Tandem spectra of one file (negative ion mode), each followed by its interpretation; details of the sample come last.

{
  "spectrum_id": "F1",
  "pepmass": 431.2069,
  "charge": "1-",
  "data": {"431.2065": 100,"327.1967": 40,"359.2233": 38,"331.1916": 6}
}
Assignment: Ion formula C24H31O7-; adduct and structure open. Estimated probability 0.98.
Assigned peaks: 431.2065 = C24H31O7- (precursor); 359.2233 = C22H31O4- loss of C2O3; 331.1916 = C20H27O4- loss of C4H4O3; 327.1967 = C21H27O3- loss of C3H4O4

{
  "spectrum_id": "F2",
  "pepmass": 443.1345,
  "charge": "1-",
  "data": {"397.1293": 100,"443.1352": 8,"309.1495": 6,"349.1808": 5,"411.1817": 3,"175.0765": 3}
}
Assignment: Ion formula C23H23O9-; adduct and structure open. Estimated probability 1.00.
Assigned peaks: 443.1352 = C23H23O9- (precursor); 397.1293 = C22H21O7- loss of CH2O2; 309.1495 = C20H21O3- loss of C3H2O6

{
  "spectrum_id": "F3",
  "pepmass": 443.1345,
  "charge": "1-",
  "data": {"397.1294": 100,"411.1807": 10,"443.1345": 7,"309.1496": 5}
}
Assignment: Ion formula C23H23O9-; adduct and structure open. Estimated probability 1.00.
Assigned peaks: 443.1345 = C23H23O9- (precursor); 397.1294 = C22H21O7- loss of CH2O2; 309.1496 = C20H21O3- loss of C3H2O6
